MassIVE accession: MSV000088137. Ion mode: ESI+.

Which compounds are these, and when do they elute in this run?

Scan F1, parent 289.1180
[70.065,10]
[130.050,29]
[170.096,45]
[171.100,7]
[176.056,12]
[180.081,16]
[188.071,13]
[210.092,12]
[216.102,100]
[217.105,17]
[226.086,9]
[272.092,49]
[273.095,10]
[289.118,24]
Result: The ion is C15H17N2O4+. Likely class: Harmala alkaloids. RT 2.4 min.
Fragment ions: 70.065: C4H8N+; 130.050: C5H8NO3+; 170.096: C12H12N+; 180.081: C13H10N+; 188.071: C11H10NO2+; 210.092: C14H12NO+ loss of CH5NO3; 216.102: C13H14NO2+ loss of C2H3NO2; 226.086: C14H12NO2+ loss of CH5NO2; 272.092: C15H14NO4+ loss of NH3; 289.118: C15H17N2O4+ precursor

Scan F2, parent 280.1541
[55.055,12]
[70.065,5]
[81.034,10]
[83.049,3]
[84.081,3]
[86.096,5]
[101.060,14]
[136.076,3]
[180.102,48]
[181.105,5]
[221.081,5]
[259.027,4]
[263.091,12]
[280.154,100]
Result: The ion is C15H22NO4+. RT 2.2 min.
Fragment ions: 55.055: C4H7+; 70.065: C4H8N+; 81.034: C5H5O+; 83.049: C5H7O+; 84.081: C5H10N+; 86.096: C5H12N+; 101.060: C5H9O2+; 136.076: C8H10NO+; 180.102: C10H14NO2+; 221.081: C12H13O4+ loss of C3H9N; 280.154: C15H22NO4+ precursor

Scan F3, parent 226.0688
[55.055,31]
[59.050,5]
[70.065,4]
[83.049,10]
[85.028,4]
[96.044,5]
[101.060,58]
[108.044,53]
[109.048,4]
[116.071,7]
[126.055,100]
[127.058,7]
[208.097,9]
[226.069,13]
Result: The ion is C8H13NNaO5+. This ion alone may not settle the call. RT 0.4 min.
Fragment ions: 55.055: C4H7+; 59.050: C3H7O+; 83.049: C5H7O+; 85.028: C4H5O2+; 96.044: C5H6NO+; 101.060: C5H9O2+; 108.044: C6H6NO+; 116.071: C5H10NO2+; 126.055: C6H8NO2+; 226.069: C8H13NNaO5+ precursor

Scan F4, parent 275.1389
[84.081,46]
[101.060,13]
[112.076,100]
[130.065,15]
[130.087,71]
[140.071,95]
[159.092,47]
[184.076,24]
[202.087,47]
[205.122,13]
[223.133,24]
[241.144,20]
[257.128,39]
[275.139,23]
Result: C15H19N2O3+; most likely C15H18N2O3 as [M+H]+. No structure assigned. RT 2.5 min.
Fragment ions: 84.081: C5H10N+; 101.060: C5H9O2+; 112.076: C6H10NO+; 130.065: C9H8N+; 130.087: C6H12NO2+; 140.071: C7H10NO2+; 159.092: C10H11N2+; 184.076: C12H10NO+ loss of C3H9NO2; 202.087: C12H12NO2+ loss of C3H7NO; 205.122: C13H17O2+ loss of C2H2N2O; 257.128: C15H17N2O2+ loss of H2O; 275.139: C15H19N2O3+ precursor

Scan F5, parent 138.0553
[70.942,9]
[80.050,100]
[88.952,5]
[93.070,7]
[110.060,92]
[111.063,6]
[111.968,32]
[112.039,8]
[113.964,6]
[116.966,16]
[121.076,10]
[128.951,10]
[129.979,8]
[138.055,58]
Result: The ion is C7H8NO2+. RT 0.7 min.
Fragment ions: 80.050: C5H6N+ loss of C2H2O2; 110.060: C6H8NO+ loss of CO; 112.039: C5H6NO2+ loss of C2H2; 138.055: C7H8NO2+ precursor

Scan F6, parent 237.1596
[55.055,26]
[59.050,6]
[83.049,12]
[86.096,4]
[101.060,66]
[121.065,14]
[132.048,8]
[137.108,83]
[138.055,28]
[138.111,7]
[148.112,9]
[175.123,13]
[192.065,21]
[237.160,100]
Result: Tentative composition C13H21N2O2+. RT 0.8 min.
Fragment ions: 55.055: C4H7+; 59.050: C3H7O+; 83.049: C5H7O+; 86.096: C5H12N+; 101.060: C5H9O2+; 121.065: C8H9O+; 137.108: C8H13N2+; 138.055: C7H8NO2+ loss of C6H13N; 148.112: C10H14N+ loss of C3H7NO2; 175.123: C11H15N2+ loss of C2H6O2; 237.160: C13H21N2O2+ precursor

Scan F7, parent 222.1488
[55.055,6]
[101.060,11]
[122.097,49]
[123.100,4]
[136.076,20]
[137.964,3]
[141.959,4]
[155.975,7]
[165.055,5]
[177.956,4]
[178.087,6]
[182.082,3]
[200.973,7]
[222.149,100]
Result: The ion is C13H20NO2+. RT 1.2 min.
Fragment ions: 55.055: C4H7+; 101.060: C5H9O2+; 122.097: C8H12N+; 136.076: C8H10NO+ loss of C5H10O; 178.087: C10H12NO2+ loss of C3H8; 222.149: C13H20NO2+ precursor

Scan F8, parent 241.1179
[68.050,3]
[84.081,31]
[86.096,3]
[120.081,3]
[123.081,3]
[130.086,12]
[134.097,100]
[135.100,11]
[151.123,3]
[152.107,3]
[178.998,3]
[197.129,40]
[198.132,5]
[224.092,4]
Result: C11H17N2O4+; most likely C11H16N2O4 as [M+H]+. No structure assigned. Likely class: Carboxylic acids and derivatives. RT 1.6 min.
Fragment ions: 84.081: C5H10N+; 130.086: C6H12NO2+; 134.097: C9H12N+; 197.129: C10H17N2O2+ loss of CO2
Structure candidates for C11H16N2O4 [M+H]+, most likely first: NC(CCCCn1cccc1C(=O)O)C(=O)O (in silico) 0.12; other 0.88

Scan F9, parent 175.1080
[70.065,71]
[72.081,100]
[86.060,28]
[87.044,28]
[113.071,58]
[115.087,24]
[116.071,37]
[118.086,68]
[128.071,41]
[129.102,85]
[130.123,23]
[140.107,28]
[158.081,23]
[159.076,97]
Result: The ion is C7H15N2O3+. Likely class: Carboxylic acids and derivatives. RT 0.4 min.
Fragment ions: 70.065: C4H8N+; 72.081: C4H10N+; 86.060: C4H8NO+ loss of C3H7NO2; 87.044: C4H7O2+ loss of C3H8N2O; 113.071: C5H9N2O+ loss of C2H6O2; 115.087: C5H11N2O+ loss of C2H4O2; 116.071: C5H10NO2+ loss of C2H5NO; 118.086: C5H12NO2+ loss of C2H3NO; 128.071: C6H10NO2+ loss of CH5NO; 129.102: C6H13N2O+ loss of CH2O2; 158.081: C7H12NO3+ loss of NH3; 159.076: C6H11N2O3+ loss of CH4

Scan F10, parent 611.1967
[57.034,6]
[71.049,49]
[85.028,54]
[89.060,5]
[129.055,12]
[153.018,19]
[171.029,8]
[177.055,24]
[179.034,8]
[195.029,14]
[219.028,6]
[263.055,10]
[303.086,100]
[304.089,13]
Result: [M+H]+ of C28H34O15: Neohesperidin, COc1ccc(C2CC(=O)c3c(O)cc(OC4OC(CO)C(O)C(O)C4OC4OC(C)C(O)C(O)C4O)cc3O2)cc1O, or an isomer much like it. Likely class: Flavonoids. RT 3.0 min.
Fragment ions: 57.034: C3H5O+; 71.049: C4H7O+; 85.028: C4H5O2+; 89.060: C4H9O2+; 129.055: C6H9O3+; 153.018: C7H5O4+; 171.029: C7H7O5+; 177.055: C10H9O3+; 179.034: C9H7O4+; 195.029: C9H7O5+; 219.028: C11H7O5+; 263.055: C13H11O6+; 303.086: C16H15O6+
Structure candidates for C28H34O15 [M+H]+, most likely first: Hesperidin, COc1ccc(C2CC(=O)c3c(O)cc(OC4OC(COC5OC(C)C(O)C(O)C5O)C(O)C(O)C4O)cc3O2)cc1O 0.30; Neohesperidin, COc1ccc(C2CC(=O)c3c(O)cc(OC4OC(CO)C(O)C(O)C4OC4OC(C)C(O)C(O)C4O)cc3O2)cc1O 0.18; Clematin, COc1cc(C2CC(=O)c3c(O)cc(OC4OC(COC5OC(C)C(O)C(O)C5O)C(O)C(O)C4O)cc3O2)ccc1O 0.04; other 0.48

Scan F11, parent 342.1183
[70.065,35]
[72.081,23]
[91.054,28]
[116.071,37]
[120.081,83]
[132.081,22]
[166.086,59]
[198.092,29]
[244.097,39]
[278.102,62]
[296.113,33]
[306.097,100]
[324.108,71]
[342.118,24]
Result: C15H20NO8+; most likely C15H19NO8 as [M+H]+. No structure assigned. RT 0.5 min.
Fragment ions: 70.065: C4H8N+; 72.081: C4H10N+; 91.054: C7H7+; 116.071: C5H10NO2+; 120.081: C8H10N+; 132.081: C9H10N+; 166.086: C9H12NO2+; 198.092: C13H12NO+; 244.097: C14H14NO3+ loss of CH6O5; 278.102: C14H16NO5+ loss of CH2O2 + H2O; 296.113: C14H18NO6+ loss of CH2O2; 306.097: C15H16NO6+ loss of 2 H2O; 324.108: C15H18NO7+ loss of H2O; 342.118: C15H20NO8+ precursor
Structure candidates for C15H19NO8 [M+H]+, most likely first: O=C(O)C(Cc1ccccc1)NC(=O)C1OC(O)C(O)C(O)C1O (in silico) 0.15; O=CC(O)C(O)C(O)C(O)C(=O)NC(Cc1ccccc1)C(=O)O (in silico) 0.03; other 0.82

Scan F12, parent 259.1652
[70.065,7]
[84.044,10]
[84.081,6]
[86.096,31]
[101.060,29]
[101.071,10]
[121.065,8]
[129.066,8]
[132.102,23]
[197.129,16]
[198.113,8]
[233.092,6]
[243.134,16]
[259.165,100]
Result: The ion is C12H23N2O4+. Likely class: Carboxylic acids and derivatives. RT 0.7 min.
Fragment ions: 70.065: C4H8N+; 84.044: C4H6NO+; 84.081: C5H10N+; 86.096: C5H12N+; 101.060: C5H9O2+; 101.071: C4H9N2O+; 121.065: C8H9O+; 129.066: C5H9N2O2+; 132.102: C6H14NO2+; 197.129: C10H17N2O2+ loss of C2H6O2; 198.113: C10H16NO3+ loss of C2H7NO; 243.134: C11H19N2O4+ loss of CH4; 259.165: C12H23N2O4+ precursor

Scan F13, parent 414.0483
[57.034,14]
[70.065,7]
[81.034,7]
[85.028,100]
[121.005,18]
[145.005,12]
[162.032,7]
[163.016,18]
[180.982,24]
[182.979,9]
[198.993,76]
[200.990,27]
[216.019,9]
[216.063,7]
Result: The ion is C12H23Cl3NO8+. Likely class: Organooxygen compounds. RT 2.4 min.
Fragment ions: 57.034: C3H5O+; 81.034: C5H5O+; 85.028: C4H5O2+; 121.005: C4H6ClO2+; 145.005: C6H6ClO2+; 162.032: C6H9ClNO2+; 163.016: C6H8ClO3+; 180.982: C6H7Cl2O2+; 198.993: C6H9Cl2O3+; 216.019: C6H12Cl2NO3+; 216.063: C6H15ClNO5+

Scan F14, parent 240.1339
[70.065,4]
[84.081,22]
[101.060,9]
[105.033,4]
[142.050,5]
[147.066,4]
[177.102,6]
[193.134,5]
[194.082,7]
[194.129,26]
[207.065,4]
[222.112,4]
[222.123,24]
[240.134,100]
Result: The ion is C11H18N3O3+. RT 0.8 min.
Fragment ions: 70.065: C4H8N+; 84.081: C5H10N+; 101.060: C5H9O2+; 105.033: C7H5O+; 142.050: C6H8NO3+ loss of C5H10N2; 177.102: C10H13N2O+ loss of CH5NO2; 194.082: C10H12NO3+ loss of CH6N2; 194.129: C10H16N3O+ loss of CH2O2; 222.123: C11H16N3O2+ loss of H2O; 240.134: C11H18N3O3+ precursor
Structure candidates for C11H17N3O3 [M+H]+, most likely first: C=C1CC(C(=O)NC(C(=O)O)C(C)C)NC1=N 0.12; NC(CCCCNC(=O)C1C=CC=N1)C(=O)O (in silico) 0.05; other 0.83

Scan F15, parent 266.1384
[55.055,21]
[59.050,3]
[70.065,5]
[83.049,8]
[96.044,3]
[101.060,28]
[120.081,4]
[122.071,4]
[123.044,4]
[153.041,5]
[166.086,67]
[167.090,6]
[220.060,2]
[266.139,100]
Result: Tentative composition C14H20NO4+. RT 0.7 min.
Fragment ions: 55.055: C4H7+; 59.050: C3H7O+; 70.065: C4H8N+; 83.049: C5H7O+; 96.044: C5H6NO+; 101.060: C5H9O2+; 120.081: C8H10N+; 123.044: C7H7O2+; 166.086: C9H12NO2+; 266.139: C14H20NO4+ precursor

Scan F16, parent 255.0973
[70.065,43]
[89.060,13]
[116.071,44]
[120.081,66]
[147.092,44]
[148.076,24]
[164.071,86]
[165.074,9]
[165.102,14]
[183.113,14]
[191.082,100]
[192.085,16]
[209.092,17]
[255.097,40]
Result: The ion is C11H15N2O5+. Likely class: Carboxylic acids and derivatives. RT 1.2 min.
Fragment ions: 70.065: C4H8N+; 89.060: C4H9O2+; 116.071: C5H10NO2+; 120.081: C8H10N+; 147.092: C9H11N2+; 148.076: C9H10NO+; 164.071: C9H10NO2+ loss of C2H5NO3; 165.102: C9H13N2O+ loss of C2H2O4; 183.113: C9H15N2O2+ loss of C2O3; 191.082: C10H11N2O2+ loss of CH2O2 + H2O; 209.092: C10H13N2O3+ loss of CH2O2; 255.097: C11H15N2O5+ precursor

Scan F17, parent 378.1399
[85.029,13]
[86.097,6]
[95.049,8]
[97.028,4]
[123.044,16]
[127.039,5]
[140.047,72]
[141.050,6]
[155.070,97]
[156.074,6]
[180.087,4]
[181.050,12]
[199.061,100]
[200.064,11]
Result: The ion is C15H24NO10+. Likely class: Tannins. RT 1.0 min.
Fragment ions: 85.029: C4H5O2+; 95.049: C6H7O+; 97.028: C5H5O2+; 123.044: C7H7O2+; 127.039: C6H7O3+; 140.047: C7H8O3+•; 155.070: C8H11O3+; 180.087: C6H14NO5+; 181.050: C9H9O4+; 199.061: C9H11O5+

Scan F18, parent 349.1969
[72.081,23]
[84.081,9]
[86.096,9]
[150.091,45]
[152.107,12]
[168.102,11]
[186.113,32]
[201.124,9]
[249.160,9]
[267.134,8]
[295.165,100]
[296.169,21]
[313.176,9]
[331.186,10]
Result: C15H29N2O7+; most likely C15H28N2O7 as [M+H]+. No structure assigned. Likely class: Carboxylic acids and derivatives. RT 0.5 min.
Fragment ions: 72.081: C4H10N+; 84.081: C5H10N+; 86.096: C5H12N+; 150.091: C9H12NO+; 152.107: C9H14NO+; 168.102: C9H14NO2+; 186.113: C9H16NO3+; 201.124: C9H17N2O3+; 249.160: C14H21N2O2+; 267.134: C13H19N2O4+ loss of C2H10O3; 295.165: C15H23N2O4+ loss of 3 H2O; 313.176: C15H25N2O5+ loss of 2 H2O; 331.186: C15H27N2O6+ loss of H2O

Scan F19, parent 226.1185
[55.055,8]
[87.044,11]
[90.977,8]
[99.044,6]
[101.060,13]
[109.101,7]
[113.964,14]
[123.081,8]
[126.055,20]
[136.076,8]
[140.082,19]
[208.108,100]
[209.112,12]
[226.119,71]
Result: C10H16N3O3+; most likely C10H15N3O3 as [M+H]+. No structure assigned. RT 1.1 min.
Fragment ions: 55.055: C4H7+; 87.044: C4H7O2+; 99.044: C5H7O2+; 101.060: C5H9O2+; 109.101: C8H13+; 123.081: C8H11O+; 126.055: C6H8NO2+; 136.076: C8H10NO+ loss of C2H6N2O2; 140.082: C6H10N3O+ loss of C4H6O2; 208.108: C10H14N3O2+ loss of H2O; 226.119: C10H16N3O3+ precursor
Structure candidates for C10H15N3O3 [M+H]+, most likely first: O=C(O)CCCn1nc2n(c1=O)CCCC2 0.07; 4-[(4-methoxy-6-methylpyrimidin-2-yl)amino]butanoic acid, COc1cc(C)nc(NCCCC(=O)O)n1 0.07; other 0.86

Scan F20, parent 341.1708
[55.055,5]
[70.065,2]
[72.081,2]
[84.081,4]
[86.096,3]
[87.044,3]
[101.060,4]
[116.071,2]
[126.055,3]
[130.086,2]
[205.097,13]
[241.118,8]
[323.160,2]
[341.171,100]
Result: C16H25N2O6+; most likely C16H24N2O6 as [M+H]+. No structure assigned. RT 2.2 min.
Fragment ions: 55.055: C4H7+; 70.065: C4H8N+; 72.081: C4H10N+; 84.081: C5H10N+; 86.096: C5H12N+; 87.044: C4H7O2+; 101.060: C5H9O2+; 116.071: C5H10NO2+; 126.055: C6H8NO2+; 130.086: C6H12NO2+; 205.097: C11H13N2O2+; 241.118: C11H17N2O4+; 323.160: C16H23N2O5+ loss of H2O; 341.171: C16H25N2O6+ precursor

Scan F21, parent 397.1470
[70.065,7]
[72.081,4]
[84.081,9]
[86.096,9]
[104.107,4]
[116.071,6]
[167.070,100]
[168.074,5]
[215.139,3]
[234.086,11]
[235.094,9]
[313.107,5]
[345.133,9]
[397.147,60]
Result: C17H26NaO9+; most likely C17H26O9 as [M+Na]+. No structure assigned. RT 2.2 min.
Fragment ions: 167.070: C9H11O3+; 234.086: C11H15NaO4+•; 235.094: C11H16NaO4+; 397.147: C17H26NaO9+ precursor
Structure candidates for C17H26O9 [M+Na]+, most likely first: Dihydrosyringin, COc1cc(CCCO)cc(OC)c1OC1OC(CO)C(O)C(O)C1O 0.43; other 0.57

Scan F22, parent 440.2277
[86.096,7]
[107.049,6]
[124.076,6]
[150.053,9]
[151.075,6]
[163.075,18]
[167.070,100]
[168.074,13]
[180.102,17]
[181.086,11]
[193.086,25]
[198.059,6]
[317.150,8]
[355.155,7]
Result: C22H34NO8+; most likely C22H30O8 as [M+NH4]+. No structure assigned. Likely class: Dibenzylbutane lignans. RT 3.0 min.
Fragment ions: 107.049: C7H7O+; 151.075: C9H11O2+; 163.075: C10H11O2+; 167.070: C9H11O3+; 180.102: C10H14NO2+; 181.086: C10H13O3+; 193.086: C11H13O3+; 355.155: C21H23O5+ loss of CH11NO3
Structure candidates for C22H30O8 [M+NH4]+, most likely first: 5,5'-Dimethoxysecoisolariciresinol, COc1cc(CC(CO)C(CO)Cc2cc(OC)c(O)c(OC)c2)cc(OC)c1O 0.53; other 0.47

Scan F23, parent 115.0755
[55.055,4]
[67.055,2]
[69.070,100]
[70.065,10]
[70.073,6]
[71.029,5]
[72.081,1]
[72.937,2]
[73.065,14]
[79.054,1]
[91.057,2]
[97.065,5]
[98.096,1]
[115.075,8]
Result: [M+H]+ of Gamma-Caprolactone (C6H10O2); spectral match. CCC1CCC(=O)O1. Class: Organoheterocyclic compounds / Lactones. RT 0.8 min.
Fragment ions: 55.055: C4H7+ loss of C2H4O2; 67.055: C5H7+ loss of CH4O2; 69.070: C5H9+ loss of CH2O2; 73.065: C4H9O+ loss of C2H2O; 97.065: C6H9O+ loss of H2O; 115.075: C6H11O2+ precursor

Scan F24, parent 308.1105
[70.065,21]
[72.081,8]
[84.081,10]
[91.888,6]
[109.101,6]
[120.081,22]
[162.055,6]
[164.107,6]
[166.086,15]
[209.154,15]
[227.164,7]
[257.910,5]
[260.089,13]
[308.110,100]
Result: The ion is C13H19NNaO6+. This ion alone may not settle the call. RT 1.2 min.
Fragment ions: 70.065: C4H8N+; 72.081: C4H10N+; 84.081: C5H10N+; 109.101: C8H13+; 120.081: C8H10N+; 162.055: C9H8NO2+; 164.107: C10H14NO+; 166.086: C9H12NO2+; 260.089: C12H15NNaO4+ loss of CH4O2; 308.110: C13H19NNaO6+ precursor

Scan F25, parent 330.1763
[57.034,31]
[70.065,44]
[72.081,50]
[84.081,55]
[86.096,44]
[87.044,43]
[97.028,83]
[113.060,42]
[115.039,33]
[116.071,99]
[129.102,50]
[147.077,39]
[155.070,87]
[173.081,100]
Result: The ion is C12H28NO9+. RT 0.4 min.
Fragment ions: 57.034: C3H5O+; 87.044: C4H7O2+; 97.028: C5H5O2+; 113.060: C6H9O2+; 115.039: C5H7O3+; 155.070: C8H11O3+; 173.081: C8H13O4+

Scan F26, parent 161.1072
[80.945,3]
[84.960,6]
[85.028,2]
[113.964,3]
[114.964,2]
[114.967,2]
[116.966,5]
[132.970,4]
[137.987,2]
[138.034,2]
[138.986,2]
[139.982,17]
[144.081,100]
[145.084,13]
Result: C10H13N2+; most likely C10H12N2 as [M+H]+. No structure assigned. Likely class: Indoles and derivatives. RT 1.3 min.
Fragment ions: 144.081: C10H10N+ loss of NH3
Structure candidates for C10H12N2 [M+H]+, most likely first: Tryptamine, NCCc1c[nH]c2ccccc12 0.38; 1-(1H-indol-3-yl)ethanamine, CC(N)c1c[nH]c2ccccc12 0.03; other 0.59

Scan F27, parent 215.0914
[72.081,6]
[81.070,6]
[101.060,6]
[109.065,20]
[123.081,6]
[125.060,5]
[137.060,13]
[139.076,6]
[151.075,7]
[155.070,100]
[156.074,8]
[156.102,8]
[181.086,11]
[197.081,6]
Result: C10H15O5+; most likely C10H14O5 as [M+H]+. No structure assigned. RT 1.3 min.
Fragment ions: 81.070: C6H9+; 101.060: C5H9O2+; 109.065: C7H9O+; 123.081: C8H11O+ loss of C2H4O4; 125.060: C7H9O2+ loss of C3H6O3; 137.060: C8H9O2+ loss of C2H6O3; 139.076: C8H11O2+ loss of C2H4O3; 151.075: C9H11O2+ loss of CH2O2 + H2O; 155.070: C8H11O3+ loss of C2H4O2; 197.081: C10H13O4+ loss of H2O

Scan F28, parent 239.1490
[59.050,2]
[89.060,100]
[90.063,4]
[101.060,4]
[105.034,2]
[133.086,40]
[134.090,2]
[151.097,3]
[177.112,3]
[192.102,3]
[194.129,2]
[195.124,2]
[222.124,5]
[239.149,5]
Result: The ion is C10H23O6+. Likely class: Organooxygen compounds. Possibly formed in the source. RT 0.9 min.
Fragment ions: 89.060: C4H9O2+; 133.086: C6H13O3+; 239.149: C10H23O6+ precursor

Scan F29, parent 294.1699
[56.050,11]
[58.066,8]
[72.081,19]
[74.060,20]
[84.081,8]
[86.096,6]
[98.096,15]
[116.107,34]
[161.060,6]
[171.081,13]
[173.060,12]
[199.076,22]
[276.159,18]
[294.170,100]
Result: The ion is C16H24NO4+. RT 0.7 min.
Fragment ions: 56.050: C3H6N+; 58.066: C3H8N+; 72.081: C4H10N+; 74.060: C3H8NO+; 84.081: C5H10N+; 86.096: C5H12N+; 98.096: C6H12N+; 116.107: C6H14NO+; 161.060: C10H9O2+; 199.076: C13H11O2+ loss of C3H13NO2; 276.159: C16H22NO3+ loss of H2O; 294.170: C16H24NO4+ precursor

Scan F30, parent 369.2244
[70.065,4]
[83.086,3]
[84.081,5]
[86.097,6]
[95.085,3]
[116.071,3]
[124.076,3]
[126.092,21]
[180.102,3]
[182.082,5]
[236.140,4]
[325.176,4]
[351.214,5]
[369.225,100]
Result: Formula only (level 4): C16H28N6O4, [M+H]+. RT 2.8 min.
Fragment ions: 70.065: C4H8N+; 83.086: C6H11+; 84.081: C5H10N+; 86.097: C5H12N+; 95.085: C7H11+; 116.071: C5H10NO2+; 124.076: C7H10NO+; 126.092: C7H12NO+; 180.102: C10H14NO2+; 182.082: C9H12NO3+; 236.140: C12H18N3O2+; 351.214: C16H27N6O3+ loss of H2O; 369.225: C16H29N6O4+ precursor

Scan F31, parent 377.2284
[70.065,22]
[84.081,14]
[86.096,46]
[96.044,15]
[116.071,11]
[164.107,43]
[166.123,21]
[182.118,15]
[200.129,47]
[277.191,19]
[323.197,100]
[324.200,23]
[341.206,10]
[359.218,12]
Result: C17H33N2O7+; most likely C17H32N2O7 as [M+H]+. No structure assigned. RT 2.1 min.
Fragment ions: 70.065: C4H8N+; 84.081: C5H10N+; 86.096: C5H12N+; 96.044: C5H6NO+; 116.071: C5H10NO2+; 164.107: C10H14NO+; 166.123: C10H16NO+; 182.118: C10H16NO2+; 200.129: C10H18NO3+; 277.191: C16H25N2O2+; 323.197: C17H27N2O4+ loss of 3 H2O; 359.218: C17H31N2O6+ loss of H2O
